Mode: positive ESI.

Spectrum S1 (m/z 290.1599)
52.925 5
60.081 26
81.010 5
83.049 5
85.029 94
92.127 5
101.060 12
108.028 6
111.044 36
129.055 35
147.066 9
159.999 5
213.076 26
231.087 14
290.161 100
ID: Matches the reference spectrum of CAR 6:1;O2: C13H23NO6, ion [M+H]+. The places of the oxygens and of any double bond are not determined. Compound class: acylcarnitine. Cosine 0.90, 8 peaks. Elutes at 27 s.
Assigned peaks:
  60.081 C3H10N+
  83.049 C5H7O+
  85.029 C4H5O2+
  101.060 C5H9O2+
  111.044 C6H7O2+
  129.055 C6H9O3+
  213.076 C10H13O5+ (loss of C3H11NO)
  231.087 C10H15O6+ (loss of C3H9N)
  290.161 C13H24NO6+ precursor

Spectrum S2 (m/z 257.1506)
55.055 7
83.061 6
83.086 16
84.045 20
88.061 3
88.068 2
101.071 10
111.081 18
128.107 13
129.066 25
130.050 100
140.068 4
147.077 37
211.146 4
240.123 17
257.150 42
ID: Likely formula C12H20N2O4 ([M+H]+, ion C12H21N2O4+). Class: Carboxylic acids and derivatives. (p = 0.74). Elutes at 116 s.
Chance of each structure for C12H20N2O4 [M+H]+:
  N(2)-[(2E)-3-methylhex-2-enoyl]-glutamine, CCCC(C)=CC(=O)NC(CCC(N)=O)C(=O)O (17%)
  5-amino-2-(hept-2-enoylamino)-5-oxopentanoic acid, CCCCC=CC(=O)NC(CCC(N)=O)C(=O)O (in silico) (6%)
  something else (77%)
Assigned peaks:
  55.055 C4H7+
  83.061 C4H7N2+
  83.086 C6H11+
  84.045 C4H6NO+
  101.071 C4H9N2O+
  111.081 C7H11O+
  128.107 C7H14NO+
  129.066 C5H9N2O2+
  130.050 C5H8NO3+
  147.077 C5H11N2O3+
  211.146 C11H19N2O2+ (loss of CH2O2)
  240.123 C12H18NO4+ (loss of NH3)
  257.150 C12H21N2O4+ precursor

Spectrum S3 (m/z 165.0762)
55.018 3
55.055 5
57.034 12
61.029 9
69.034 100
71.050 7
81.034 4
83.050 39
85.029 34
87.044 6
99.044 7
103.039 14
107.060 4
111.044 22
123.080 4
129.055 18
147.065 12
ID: The ion is C6H13O5+. Class: Organooxygen compounds. (p = 1.00). Elutes at 124 s.
Assigned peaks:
  55.055 C4H7+
  57.034 C3H5O+
  61.029 C2H5O2+
  69.034 C4H5O+ (loss of C2H8O4)
  71.050 C4H7O+ (loss of C2H6O4)
  83.050 C5H7O+ (loss of CH6O4)
  85.029 C4H5O2+ (loss of C2H8O3)
  87.044 C4H7O2+ (loss of C2H6O3)
  99.044 C5H7O2+ (loss of CH6O3)
  103.039 C4H7O3+ (loss of C2H6O2)
  111.044 C6H7O2+ (loss of 3 H2O)
  129.055 C6H9O3+ (loss of 2 H2O)
  147.065 C6H11O4+ (loss of H2O)

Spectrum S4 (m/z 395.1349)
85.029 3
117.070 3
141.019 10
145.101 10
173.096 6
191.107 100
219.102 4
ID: The ion is C19H23O9+. (p = 0.92). Elutes at 125 s.
Assigned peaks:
  141.019 C6H5O4+
  145.101 C11H13+
  173.096 C12H13O+
  191.107 C12H15O2+

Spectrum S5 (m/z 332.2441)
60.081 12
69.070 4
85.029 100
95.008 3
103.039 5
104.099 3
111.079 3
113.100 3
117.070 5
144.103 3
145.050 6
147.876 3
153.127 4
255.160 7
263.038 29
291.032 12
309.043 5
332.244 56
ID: [M+H]+ of CAR 10:0;O, C17H33NO5 (rule-based lipid annotation). Elutes at 148 s.
Assigned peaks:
  60.081 C3H10N+
  85.029 C4H5O2+
  103.039 C4H7O3+
  117.070 C9H9+
  145.050 C6H9O4+
  255.160 C14H23O4+ (loss of C3H11NO)
  332.244 C17H34NO5+ precursor

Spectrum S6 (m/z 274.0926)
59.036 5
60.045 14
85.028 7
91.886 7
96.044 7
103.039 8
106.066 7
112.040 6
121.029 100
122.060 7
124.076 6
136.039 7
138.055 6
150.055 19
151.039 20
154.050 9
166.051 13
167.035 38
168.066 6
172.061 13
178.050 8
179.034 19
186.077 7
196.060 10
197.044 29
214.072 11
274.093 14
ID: Likely formula C11H19NO9 ([M+H-2H2O]+, ion C11H16NO7+). (p = 0.88). Elutes at 179 s.
Chance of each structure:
  N-acetylneuraminate, CC(=O)NC1C(O)CC(O)(C(=O)O)OC1C(O)C(O)CO as [M+H-2H2O]+ (30%)
  5-N-Acetyl-2-deoxy-2,3-didehydro-neuraminic acid, CC(=O)NC1C(O)C=C(C(=O)O)OC1C(O)C(O)CO as [M+H-H2O]+ (21%)
  N-acetyl-2,7-anhydro-alpha-neuraminic acid, CC(=O)NC1C(O)CC2(C(=O)O)OC(C(O)CO)C1O2 as [M+H-H2O]+ (4%)
  CC(=O)NC1C2CC(O)(OC1C(O)C(O)CO)C(=O)O2 as [M+H-H2O]+ (4%)
  something else (41%)
Assigned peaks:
  60.045 C2H6NO+
  85.028 C4H5O2+
  96.044 C5H6NO+
  103.039 C4H7O3+
  106.066 C7H8N+
  112.040 C5H6NO2+
  121.029 C7H5O2+
  122.060 C7H8NO+
  124.076 C7H10NO+
  136.039 C7H6NO2+
  138.055 C7H8NO2+
  150.055 C8H8NO2+
  151.039 C8H7O3+
  154.050 C7H8NO3+
  166.051 C8H8NO3+
  167.035 C8H7O4+
  168.066 C8H10NO3+
  172.061 C7H10NO4+
  178.050 C9H8NO3+ (loss of C2H8O4)
  179.034 C9H7O4+ (loss of C2H9NO3)
  186.077 C8H12NO4+ (loss of C3H4O3)
  196.060 C9H10NO4+ (loss of C2H6O3)
  197.044 C9H9O5+ (loss of C2H7NO2)
  214.072 C9H12NO5+ (loss of C2H4O2)
  274.093 C11H16NO7+ precursor

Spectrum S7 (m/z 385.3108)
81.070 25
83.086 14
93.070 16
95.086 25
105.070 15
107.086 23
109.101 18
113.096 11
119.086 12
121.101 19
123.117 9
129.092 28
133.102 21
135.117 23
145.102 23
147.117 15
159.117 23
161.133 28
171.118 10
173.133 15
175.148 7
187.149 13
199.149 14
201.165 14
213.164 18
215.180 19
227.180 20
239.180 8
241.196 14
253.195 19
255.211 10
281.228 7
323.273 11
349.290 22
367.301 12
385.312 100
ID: The ion is C26H41O2+. Class: Steroids and steroid derivatives. (p = 1.00). Elutes at 179 s.
Assigned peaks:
  81.070 C6H9+
  83.086 C6H11+
  93.070 C7H9+
  95.086 C7H11+
  105.070 C8H9+
  107.086 C8H11+
  109.101 C8H13+
  113.096 C7H13O+
  119.086 C9H11+
  121.101 C9H13+
  123.117 C9H15+
  129.092 C7H13O2+
  133.102 C10H13+
  135.117 C10H15+
  145.102 C11H13+
  147.117 C11H15+
  159.117 C12H15+
  161.133 C12H17+
  171.118 C13H15+
  173.133 C13H17+
  175.148 C13H19+
  187.149 C14H19+
  199.149 C15H19+
  201.165 C15H21+
  213.164 C16H21+
  215.180 C16H23+
  227.180 C17H23+
  239.180 C18H23+
  241.196 C18H25+
  253.195 C19H25+
  255.211 C19H27+
  281.228 C21H29+
  323.273 C24H35+ (loss of C2H6O2)
  349.290 C26H37+ (loss of 2 H2O)
  367.301 C26H39O+ (loss of H2O)
  385.312 C26H41O2+ precursor

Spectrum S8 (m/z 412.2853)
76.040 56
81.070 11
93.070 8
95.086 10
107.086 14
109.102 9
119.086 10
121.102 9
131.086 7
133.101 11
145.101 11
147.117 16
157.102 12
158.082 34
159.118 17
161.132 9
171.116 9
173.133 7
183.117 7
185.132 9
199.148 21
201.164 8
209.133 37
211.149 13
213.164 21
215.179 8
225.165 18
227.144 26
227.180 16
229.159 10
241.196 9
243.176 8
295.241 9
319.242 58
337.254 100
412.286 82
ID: The ion is C26H38NO3+. Class: Steroids and steroid derivatives. (p = 0.99). Elutes at 187 s.
Assigned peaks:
  76.040 C2H6NO2+
  81.070 C6H9+
  93.070 C7H9+
  95.086 C7H11+
  107.086 C8H11+
  109.102 C8H13+
  119.086 C9H11+
  121.102 C9H13+
  131.086 C10H11+
  133.101 C10H13+
  145.101 C11H13+
  147.117 C11H15+
  157.102 C12H13+
  158.082 C7H12NO3+
  159.118 C12H15+
  161.132 C12H17+
  171.116 C13H15+
  173.133 C13H17+
  183.117 C14H15+
  185.132 C14H17+
  199.148 C15H19+
  201.164 C15H21+
  209.133 C16H17+
  211.149 C16H19+
  213.164 C16H21+
  215.179 C16H23+
  225.165 C17H21+
  227.144 C16H19O+
  227.180 C17H23+
  229.159 C16H21O+
  241.196 C18H25+
  243.176 C17H23O+
  319.242 C24H31+ (loss of C2H7NO3)
  337.254 C24H33O+ (loss of C2H5NO2)
  412.286 C26H38NO3+ precursor

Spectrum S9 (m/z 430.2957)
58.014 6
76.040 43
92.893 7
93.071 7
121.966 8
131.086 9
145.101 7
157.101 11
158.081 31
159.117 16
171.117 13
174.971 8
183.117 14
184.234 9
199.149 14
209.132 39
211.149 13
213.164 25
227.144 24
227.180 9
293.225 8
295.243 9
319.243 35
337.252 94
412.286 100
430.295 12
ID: The ion is C26H40NO4+. Class: Steroids and steroid derivatives. (p = 1.00). Elutes at 187 s.
Assigned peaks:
  76.040 C2H6NO2+
  93.071 C7H9+
  131.086 C10H11+
  145.101 C11H13+
  157.101 C12H13+
  158.081 C7H12NO3+
  159.117 C12H15+
  171.117 C13H15+
  183.117 C14H15+
  199.149 C15H19+
  209.132 C16H17+
  211.149 C16H19+
  213.164 C16H21+
  227.144 C16H19O+
  227.180 C17H23+
  295.243 C22H31+
  319.243 C24H31+
  337.252 C24H33O+ (loss of C2H7NO3)
  412.286 C26H38NO3+ (loss of H2O)
  430.295 C26H40NO4+ precursor

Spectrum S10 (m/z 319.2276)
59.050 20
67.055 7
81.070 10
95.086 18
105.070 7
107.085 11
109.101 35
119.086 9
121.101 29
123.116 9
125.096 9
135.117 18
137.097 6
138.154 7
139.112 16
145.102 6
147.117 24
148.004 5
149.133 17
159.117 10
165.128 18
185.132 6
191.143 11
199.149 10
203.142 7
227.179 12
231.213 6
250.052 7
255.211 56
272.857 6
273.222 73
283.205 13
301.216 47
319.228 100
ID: Likely formula C20H30O3 ([M+H]+, ion C20H31O3+). Class: Prenol lipids. (p = 0.91). Elutes at 203 s.
Chance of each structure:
  Isosteviol, CC12CCC3C(CCC4C(C)(C(=O)O)CCCC34C)(CC1=O)C2 as [M+H]+ (23%)
  Steviol, C=C1CC23CCC4C(C)(C(=O)O)CCCC4(C)C2CCC1(O)C3 as [M+H]+ (12%)
  C=C1CCC2C(C)(C(=O)O)CCCC2(C)C1CCC(=CCO)CO as [M+H-H2O]+ (8%)
  something else (57%)
Assigned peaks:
  59.050 C3H7O+
  67.055 C5H7+
  81.070 C6H9+
  95.086 C7H11+
  105.070 C8H9+
  107.085 C8H11+
  109.101 C8H13+
  119.086 C9H11+
  121.101 C9H13+
  123.116 C9H15+
  125.096 C8H13O+
  135.117 C10H15+
  137.097 C9H13O+
  139.112 C9H15O+
  145.102 C11H13+
  147.117 C11H15+
  149.133 C11H17+
  159.117 C12H15+
  165.128 C11H17O+
  191.143 C13H19O+
  199.149 C15H19+
  227.179 C17H23+ (loss of C3H8O3)
  255.211 C19H27+ (loss of CH2O2 + H2O)
  273.222 C19H29O+ (loss of CH2O2)
  301.216 C20H29O2+ (loss of H2O)
  319.228 C20H31O3+ precursor

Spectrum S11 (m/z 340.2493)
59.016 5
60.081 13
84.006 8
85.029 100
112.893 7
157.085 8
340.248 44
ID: The ion is C19H34NO4+. Class: Fatty Acyls. (p = 0.95). Elutes at 204 s.
Assigned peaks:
  60.081 C3H10N+
  85.029 C4H5O2+
  340.248 C19H34NO4+ precursor

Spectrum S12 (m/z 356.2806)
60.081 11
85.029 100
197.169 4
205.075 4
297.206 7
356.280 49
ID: Level 3: CAR 13:1 | C20H37NO4 | [M+H]+. Elutes at 243 s.
Assigned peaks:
  60.081 C3H10N+
  85.029 C4H5O2+
  297.206 C17H29O4+ (loss of C3H9N)
  356.280 C20H38NO4+ precursor

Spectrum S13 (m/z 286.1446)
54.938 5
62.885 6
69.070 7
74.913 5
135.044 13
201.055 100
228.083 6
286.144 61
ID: The ion is C17H20NO3+. Class: Benzodioxoles. (p = 1.00). Elutes at 243 s.
Assigned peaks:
  69.070 C5H9+
  135.044 C8H7O2+
  201.055 C12H9O3+ (loss of C5H11N)
  286.144 C17H20NO3+ precursor

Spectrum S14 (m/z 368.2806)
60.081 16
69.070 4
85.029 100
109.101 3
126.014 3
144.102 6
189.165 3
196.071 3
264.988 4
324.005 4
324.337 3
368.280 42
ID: The ion is C21H38NO4+. Class: Fatty Acyls. (p = 0.99). Elutes at 244 s.
Assigned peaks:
  60.081 C3H10N+
  85.029 C4H5O2+
  144.102 C7H14NO2+
  368.280 C21H38NO4+ precursor

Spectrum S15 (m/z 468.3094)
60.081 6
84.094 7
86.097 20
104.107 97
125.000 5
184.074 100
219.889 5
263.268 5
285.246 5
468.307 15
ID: Level 3: LPC 14:0 | C22H46NO7P | [M+H]+. Elutes at 270 s.
Assigned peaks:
  60.081 C3H10N+
  86.097 C5H12N+
  104.107 C5H14NO+
  125.000 C2H6O4P+
  184.074 C5H15NO4P+
  468.307 C22H47NO7P+ precursor

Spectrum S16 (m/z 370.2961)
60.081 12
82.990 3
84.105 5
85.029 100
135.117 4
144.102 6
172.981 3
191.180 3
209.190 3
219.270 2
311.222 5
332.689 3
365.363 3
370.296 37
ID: acylcarnitine; CAR 14:1; C21H39NO4; [M+H]+. Elutes at 271 s.
Assigned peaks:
  60.081 C3H10N+
  85.029 C4H5O2+
  135.117 C10H15+
  144.102 C7H14NO2+
  311.222 C18H31O4+ (loss of C3H9N)
  370.296 C21H40NO4+ precursor

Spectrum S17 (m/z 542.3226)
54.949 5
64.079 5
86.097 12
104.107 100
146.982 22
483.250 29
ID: Likely formula C26H50NO7P ([M+Na]+, ion C26H50NNaO7P+). Class: Glycerophospholipids. (p = 0.99). Elutes at 301 s.
Assigned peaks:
  86.097 C5H12N+
  104.107 C5H14NO+
  146.982 C2H5NaO4P+
  483.250 C23H41NaO7P+ (loss of C3H9N)

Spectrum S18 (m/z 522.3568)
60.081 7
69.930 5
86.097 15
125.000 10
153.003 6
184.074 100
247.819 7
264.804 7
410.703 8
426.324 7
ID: The ion is C26H53NO7P+. Class: Glycerophospholipids. (p = 1.00). Elutes at 320 s.
Assigned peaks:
  60.081 C3H10N+
  86.097 C5H12N+
  125.000 C2H6O4P+
  184.074 C5H15NO4P+

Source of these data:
Organism or sample type: Homo sapiens
Instrument: Q Exactive
Study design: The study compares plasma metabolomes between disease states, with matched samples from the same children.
This injection: clinical group: Kawasaki disease, acute illness; material: blood plasma; method: C18 reverse phase, positive mode, Q Exactive; extract: methanol-water 4:1
Project: Kawasaki Disease - Blood Plasma - Untargeted LC-MS
